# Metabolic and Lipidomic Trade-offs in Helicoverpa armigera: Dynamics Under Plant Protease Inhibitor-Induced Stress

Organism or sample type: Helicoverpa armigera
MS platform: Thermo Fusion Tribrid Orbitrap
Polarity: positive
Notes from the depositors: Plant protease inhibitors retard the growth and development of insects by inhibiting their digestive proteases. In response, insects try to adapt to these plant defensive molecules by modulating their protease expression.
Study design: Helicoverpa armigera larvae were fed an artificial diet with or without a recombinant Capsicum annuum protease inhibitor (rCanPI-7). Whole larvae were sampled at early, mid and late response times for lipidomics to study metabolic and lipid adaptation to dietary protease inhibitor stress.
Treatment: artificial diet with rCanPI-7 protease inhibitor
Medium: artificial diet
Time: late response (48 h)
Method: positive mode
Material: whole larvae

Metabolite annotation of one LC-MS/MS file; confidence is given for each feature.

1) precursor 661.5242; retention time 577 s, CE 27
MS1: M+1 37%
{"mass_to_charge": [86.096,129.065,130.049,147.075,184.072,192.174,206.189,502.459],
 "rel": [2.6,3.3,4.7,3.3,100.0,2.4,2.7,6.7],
 "assignment": ["","","C5H8NO3+","","C5H15NO4P+","","","C33H60NO2+"]}
ID: Lipid: SM 31:1;O2 (C36H73N2O6P, [M+H]+). Only the total of carbons and double bonds is known.

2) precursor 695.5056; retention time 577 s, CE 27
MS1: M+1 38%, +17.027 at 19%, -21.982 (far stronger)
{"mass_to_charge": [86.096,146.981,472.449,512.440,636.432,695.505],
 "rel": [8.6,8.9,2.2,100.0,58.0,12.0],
 "assignment": ["C5H12N+","C2H5NaO4P+","","","C34H64NNaO6P+","C37H73N2NaO6P+ precursor"]}
ID: [M+Na]+ of SM 32:2;O2, C37H73N2O6P.

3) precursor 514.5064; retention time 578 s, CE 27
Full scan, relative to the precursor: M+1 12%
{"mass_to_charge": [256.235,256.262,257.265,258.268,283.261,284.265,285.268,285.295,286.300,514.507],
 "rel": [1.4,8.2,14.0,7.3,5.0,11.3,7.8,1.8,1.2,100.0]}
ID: Not annotated.

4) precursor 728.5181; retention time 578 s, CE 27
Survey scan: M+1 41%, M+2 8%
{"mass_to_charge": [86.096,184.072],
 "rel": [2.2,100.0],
 "assignment": ["","C5H15NO4P+"]}
ID: [M+H]+ of PC 32:3, C40H74NO8P.

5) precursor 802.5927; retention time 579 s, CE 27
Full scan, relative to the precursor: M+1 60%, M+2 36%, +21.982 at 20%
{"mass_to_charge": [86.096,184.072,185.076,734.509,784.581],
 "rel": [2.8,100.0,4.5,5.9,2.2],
 "assignment": ["","C5H15NO4P+","","",""]}
ID: [M+H]+ of PC 36:2;O, C44H84NO9P.

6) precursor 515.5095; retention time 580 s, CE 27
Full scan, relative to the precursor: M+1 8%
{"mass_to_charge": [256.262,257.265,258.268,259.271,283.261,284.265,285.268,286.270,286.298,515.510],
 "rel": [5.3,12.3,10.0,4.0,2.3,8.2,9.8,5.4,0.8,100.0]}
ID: Not annotated.

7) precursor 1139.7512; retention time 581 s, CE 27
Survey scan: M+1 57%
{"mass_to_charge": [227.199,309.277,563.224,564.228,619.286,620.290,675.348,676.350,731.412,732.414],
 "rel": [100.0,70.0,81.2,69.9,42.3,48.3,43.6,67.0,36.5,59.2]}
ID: No confident match or formula.

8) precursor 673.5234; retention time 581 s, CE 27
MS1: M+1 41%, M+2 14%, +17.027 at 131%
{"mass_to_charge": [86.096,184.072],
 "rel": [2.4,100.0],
 "assignment": ["","C5H15NO4P+"]}
ID: Likely formula C37H73N2O6P ([M+H]+, ion C37H74N2O6P+). Likely class: Sphingolipids.

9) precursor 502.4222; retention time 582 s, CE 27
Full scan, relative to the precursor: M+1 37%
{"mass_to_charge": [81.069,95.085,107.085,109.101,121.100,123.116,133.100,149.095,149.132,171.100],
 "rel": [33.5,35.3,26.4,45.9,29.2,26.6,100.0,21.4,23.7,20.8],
 "assignment": ["C6H9+","C7H11+","C8H11+","C8H13+","C9H13+","C9H15+","C10H13+","C10H13O+","C11H17+","C9H15O3+"]}
ID: Likely formula C32H52O3 ([M+NH4]+, ion C32H56NO3+).

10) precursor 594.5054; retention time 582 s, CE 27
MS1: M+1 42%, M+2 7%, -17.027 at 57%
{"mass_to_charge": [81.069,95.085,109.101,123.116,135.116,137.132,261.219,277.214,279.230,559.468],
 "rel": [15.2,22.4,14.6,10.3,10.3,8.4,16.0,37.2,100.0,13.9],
 "assignment": ["C6H9+","C7H11+","C8H13+","C9H15+","C10H15+","C10H17+","C18H29O+","C18H29O2+","C18H31O2+","C36H63O4+"]}
ID: Likely formula C36H64O5 ([M+NH4]+, ion C36H68NO5+). Likely class: Fatty Acyls.

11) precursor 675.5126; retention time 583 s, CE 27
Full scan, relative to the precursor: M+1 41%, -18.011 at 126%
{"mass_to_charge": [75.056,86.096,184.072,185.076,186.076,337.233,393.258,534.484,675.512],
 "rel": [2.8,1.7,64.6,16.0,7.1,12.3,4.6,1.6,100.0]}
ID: No confident match or formula.

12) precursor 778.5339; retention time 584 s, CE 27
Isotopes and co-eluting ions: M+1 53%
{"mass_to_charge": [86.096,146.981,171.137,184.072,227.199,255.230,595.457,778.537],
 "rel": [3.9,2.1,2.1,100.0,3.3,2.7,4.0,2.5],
 "assignment": ["","","","C5H15NO4P+","","","","C44H77NO8P+ precursor"]}
ID: Likely formula C44H76NO8P ([M+H]+, ion C44H77NO8P+). Likely class: Glycerophospholipids.

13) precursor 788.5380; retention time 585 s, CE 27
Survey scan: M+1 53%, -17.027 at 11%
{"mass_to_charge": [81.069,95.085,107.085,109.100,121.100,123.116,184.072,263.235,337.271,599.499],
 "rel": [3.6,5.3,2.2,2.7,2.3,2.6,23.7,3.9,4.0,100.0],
 "assignment": ["","C7H11+","","","","","C5H15NO4P+","","C21H37O3+","C39H67O4+"]}
ID: The ion is C42H79NO10P+.

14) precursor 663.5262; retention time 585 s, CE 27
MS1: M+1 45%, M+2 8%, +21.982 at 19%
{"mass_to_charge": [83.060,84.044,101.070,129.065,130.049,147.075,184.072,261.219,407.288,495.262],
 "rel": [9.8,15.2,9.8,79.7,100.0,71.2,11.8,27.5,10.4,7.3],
 "assignment": ["C4H7N2+","C4H6NO+","C4H9N2O+","C5H9N2O2+","C5H8NO3+","C5H11N2O3+","C9H12O4+•","C18H29O+","C23H39N2O4+",""]}
ID: Likely formula C39H70N2O6 ([M+H]+, ion C39H71N2O6+). Likely class: Carboxylic acids and derivatives.
Possible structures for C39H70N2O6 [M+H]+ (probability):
CCCCCC=CCC=CC(CCCCCCC(=O)NC(CCC(N)=O)C(=O)O)OC(=O)CCCCCCCCCCCCCCC (in silico): 0.19
none of these: 0.81

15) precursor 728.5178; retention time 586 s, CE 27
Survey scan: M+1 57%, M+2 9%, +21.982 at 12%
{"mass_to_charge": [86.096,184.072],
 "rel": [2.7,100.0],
 "assignment": ["","C5H15NO4P+"]}
ID: [M+H]+ of PC 32:3, C40H74NO8P.

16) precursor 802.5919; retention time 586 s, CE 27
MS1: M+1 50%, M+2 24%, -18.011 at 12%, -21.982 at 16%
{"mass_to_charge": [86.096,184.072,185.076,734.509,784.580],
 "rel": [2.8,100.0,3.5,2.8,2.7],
 "assignment": ["","C5H15NO4P+","","",""]}
ID: [M+H]+ of PC 36:2;O, C44H84NO9P.

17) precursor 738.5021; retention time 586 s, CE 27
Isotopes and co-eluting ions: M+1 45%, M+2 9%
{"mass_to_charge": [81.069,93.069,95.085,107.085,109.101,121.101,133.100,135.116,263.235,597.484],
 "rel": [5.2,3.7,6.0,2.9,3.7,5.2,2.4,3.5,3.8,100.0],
 "assignment": ["C6H9+","","C7H11+","","","C9H13+","","","","C39H65O4+"]}
ID: The ion is C41H73NO8P+.

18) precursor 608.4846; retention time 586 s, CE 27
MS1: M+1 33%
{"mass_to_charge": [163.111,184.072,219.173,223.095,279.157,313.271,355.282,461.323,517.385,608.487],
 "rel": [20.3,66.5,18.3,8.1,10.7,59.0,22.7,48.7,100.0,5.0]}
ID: No confident match or formula.

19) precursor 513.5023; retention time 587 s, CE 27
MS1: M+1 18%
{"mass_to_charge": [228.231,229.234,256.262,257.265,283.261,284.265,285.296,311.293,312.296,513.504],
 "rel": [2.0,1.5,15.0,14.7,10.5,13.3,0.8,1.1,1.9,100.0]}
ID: Unassigned.

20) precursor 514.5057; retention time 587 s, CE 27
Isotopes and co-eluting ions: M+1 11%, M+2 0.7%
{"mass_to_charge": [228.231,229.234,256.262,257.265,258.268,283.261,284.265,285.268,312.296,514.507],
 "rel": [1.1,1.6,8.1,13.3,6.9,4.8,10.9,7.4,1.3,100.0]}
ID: No confident match or formula.

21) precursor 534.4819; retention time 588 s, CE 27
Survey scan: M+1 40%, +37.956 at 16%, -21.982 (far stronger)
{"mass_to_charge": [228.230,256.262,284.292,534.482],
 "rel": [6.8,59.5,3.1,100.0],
 "assignment": ["C14H30NO+","C16H34NO+","C18H38NO+","C32H65NNaO3+ precursor"]}
ID: The ion is C32H65NNaO3+. Another ion of the same compound would help confirm this.

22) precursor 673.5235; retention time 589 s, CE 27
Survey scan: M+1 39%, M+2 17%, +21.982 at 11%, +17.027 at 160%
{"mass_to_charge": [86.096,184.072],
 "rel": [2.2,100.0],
 "assignment": ["","C5H15NO4P+"]}
ID: Likely formula C37H73N2O6P ([M+H]+, ion C37H74N2O6P+). Likely class: Sphingolipids.

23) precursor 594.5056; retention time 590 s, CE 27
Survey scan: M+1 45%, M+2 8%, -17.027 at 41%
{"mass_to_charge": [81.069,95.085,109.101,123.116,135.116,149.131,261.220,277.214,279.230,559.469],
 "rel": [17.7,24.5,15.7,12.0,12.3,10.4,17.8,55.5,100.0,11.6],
 "assignment": ["C6H9+","C7H11+","C8H13+","C9H15+","C10H15+","C11H17+","C18H29O+","C18H29O2+","C18H31O2+","C36H63O4+"]}
ID: Likely formula C36H64O5 ([M+NH4]+, ion C36H68NO5+). Likely class: Fatty Acyls.

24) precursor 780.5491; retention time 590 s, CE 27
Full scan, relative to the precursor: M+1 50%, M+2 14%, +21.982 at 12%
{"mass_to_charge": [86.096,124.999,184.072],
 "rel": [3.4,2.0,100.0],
 "assignment": ["","","C5H15NO4P+"]}
ID: Likely formula C44H78NO8P ([M+H]+, ion C44H79NO8P+). Likely class: Glycerophospholipids.

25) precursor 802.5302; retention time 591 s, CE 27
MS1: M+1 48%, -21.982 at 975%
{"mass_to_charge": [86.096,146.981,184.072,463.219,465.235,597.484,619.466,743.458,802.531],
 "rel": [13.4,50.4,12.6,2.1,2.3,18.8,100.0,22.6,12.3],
 "assignment": ["C5H12N+","C2H5NaO4P+","","","","","","C41H69NaO8P+","C44H78NNaO8P+ precursor"]}
ID: Likely formula C44H78NO8P ([M+Na]+, ion C44H78NNaO8P+). Likely class: Glycerophospholipids.

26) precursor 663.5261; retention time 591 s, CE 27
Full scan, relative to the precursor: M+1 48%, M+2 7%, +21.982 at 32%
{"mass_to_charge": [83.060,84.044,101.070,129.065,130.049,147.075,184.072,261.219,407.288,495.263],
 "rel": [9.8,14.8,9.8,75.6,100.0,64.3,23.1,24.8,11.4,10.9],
 "assignment": ["C4H7N2+","C4H6NO+","C4H9N2O+","C5H9N2O2+","C5H8NO3+","C5H11N2O3+","C9H12O4+•","C18H29O+","C23H39N2O4+",""]}
ID: Likely formula C39H70N2O6 ([M+H]+, ion C39H71N2O6+). Likely class: Carboxylic acids and derivatives.
Possible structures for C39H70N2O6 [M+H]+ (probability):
CCCCCC=CCC=CC(CCCCCCC(=O)NC(CCC(N)=O)C(=O)O)OC(=O)CCCCCCCCCCCCCCC (in silico): 0.19
none of these: 0.81

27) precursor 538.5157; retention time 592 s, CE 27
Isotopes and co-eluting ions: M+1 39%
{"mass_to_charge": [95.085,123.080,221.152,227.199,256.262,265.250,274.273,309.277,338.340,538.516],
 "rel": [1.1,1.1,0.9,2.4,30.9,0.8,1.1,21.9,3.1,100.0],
 "assignment": ["","","","C14H27O2+","C16H34NO+","","","C20H37O2+","C22H44NO+","C34H68NO3+ precursor"]}
ID: The ion is C34H68NO3+.
Possible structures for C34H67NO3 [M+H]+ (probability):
CCCCCCCCC=CCCCCCCCC(=O)OCCN(CCO)CCCCCCCCCCCC (in silico): 0.13
none of these: 0.87

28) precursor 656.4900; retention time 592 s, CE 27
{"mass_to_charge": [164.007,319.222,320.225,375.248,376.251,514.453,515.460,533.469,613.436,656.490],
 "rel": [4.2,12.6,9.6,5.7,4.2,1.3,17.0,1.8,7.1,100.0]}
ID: No annotation.

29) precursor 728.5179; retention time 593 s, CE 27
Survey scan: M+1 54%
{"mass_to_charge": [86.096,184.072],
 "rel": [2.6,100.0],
 "assignment": ["","C5H15NO4P+"]}
ID: [M+H]+ of PC 32:3, C40H74NO8P.

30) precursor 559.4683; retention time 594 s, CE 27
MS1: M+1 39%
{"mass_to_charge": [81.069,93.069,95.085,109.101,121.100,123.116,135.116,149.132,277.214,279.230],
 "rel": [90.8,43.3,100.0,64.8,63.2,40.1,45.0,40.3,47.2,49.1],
 "assignment": ["C6H9+","C7H9+","C7H11+","C8H13+","C9H13+","C9H15+","C10H15+","C11H17+","C18H29O2+","C18H31O2+"]}
ID: The ion is C36H63O4+. Likely class: Fatty Acyls.

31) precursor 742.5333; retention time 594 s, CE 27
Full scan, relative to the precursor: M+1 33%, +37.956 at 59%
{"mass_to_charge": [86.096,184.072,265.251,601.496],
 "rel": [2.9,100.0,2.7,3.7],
 "assignment": ["","C5H15NO4P+","",""]}
ID: Tentative composition C41H77NO8P+.

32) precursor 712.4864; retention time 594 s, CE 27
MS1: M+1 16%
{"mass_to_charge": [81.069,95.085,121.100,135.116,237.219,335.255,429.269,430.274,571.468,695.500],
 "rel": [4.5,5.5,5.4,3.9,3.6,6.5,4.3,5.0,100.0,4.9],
 "assignment": ["C6H9+","C7H11+","C9H13+","","","C21H35O3+","","","C37H63O4+",""]}
ID: The ion is C39H71NO8P+. Likely class: Glycerophospholipids.

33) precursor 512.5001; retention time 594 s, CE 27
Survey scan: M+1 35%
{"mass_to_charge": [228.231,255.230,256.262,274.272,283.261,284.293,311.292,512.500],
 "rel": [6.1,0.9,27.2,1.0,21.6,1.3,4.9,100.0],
 "assignment": ["C14H30NO+","","C16H34NO+","","C18H35O2+","C18H38NO+","C20H39O2+","C32H66NO3+ precursor"]}
ID: The ion is C32H66NO3+.

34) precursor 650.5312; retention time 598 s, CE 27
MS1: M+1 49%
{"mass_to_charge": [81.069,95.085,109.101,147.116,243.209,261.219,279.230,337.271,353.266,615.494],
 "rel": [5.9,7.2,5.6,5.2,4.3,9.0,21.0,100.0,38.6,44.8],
 "assignment": ["C6H9+","C7H11+","C8H13+","C11H15+","C18H27+","C18H29O+","C18H31O2+","C21H37O3+","C21H37O4+","C39H67O5+"]}
ID: Likely formula C39H68O6 ([M+NH4]+, ion C39H72NO6+). Likely class: Glycerolipids.

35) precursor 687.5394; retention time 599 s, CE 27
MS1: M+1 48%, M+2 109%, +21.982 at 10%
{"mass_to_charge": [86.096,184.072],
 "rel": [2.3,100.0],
 "assignment": ["","C5H15NO4P+"]}
ID: Likely formula C38H75N2O6P ([M+H]+, ion C38H76N2O6P+). Likely class: Sphingolipids.

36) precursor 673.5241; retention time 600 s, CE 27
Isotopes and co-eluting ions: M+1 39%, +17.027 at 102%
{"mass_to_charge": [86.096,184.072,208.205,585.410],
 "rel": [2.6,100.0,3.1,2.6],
 "assignment": ["","C5H15NO4P+","",""]}
ID: SM 32:2;O2, C37H73N2O6P, [M+H]+; sphingomyelin by its class-specific fragments. Sum composition; the individual chains are not resolved.

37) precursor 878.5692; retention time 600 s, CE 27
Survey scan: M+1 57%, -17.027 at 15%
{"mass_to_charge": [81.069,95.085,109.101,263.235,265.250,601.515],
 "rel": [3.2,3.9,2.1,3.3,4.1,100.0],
 "assignment": ["","","","","C18H33O+","C39H69O4+"]}
ID: Likely formula C45H81O13P ([M+NH4]+, ion C45H85NO13P+). Likely class: Glycerophospholipids.

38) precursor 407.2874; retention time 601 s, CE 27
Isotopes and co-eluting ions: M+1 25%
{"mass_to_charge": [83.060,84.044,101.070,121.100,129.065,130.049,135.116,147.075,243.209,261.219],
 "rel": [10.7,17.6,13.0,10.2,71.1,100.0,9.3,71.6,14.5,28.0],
 "assignment": ["C4H7N2+","C4H6NO+","C4H9N2O+","C9H13+","C5H9N2O2+","C5H8NO3+","C10H15+","C5H11N2O3+","C18H27+","C18H29O+"]}
ID: C23H38N2O4, seen as [M+H]+: FA 18:3 amide of glutamine. (N-acyl amide)
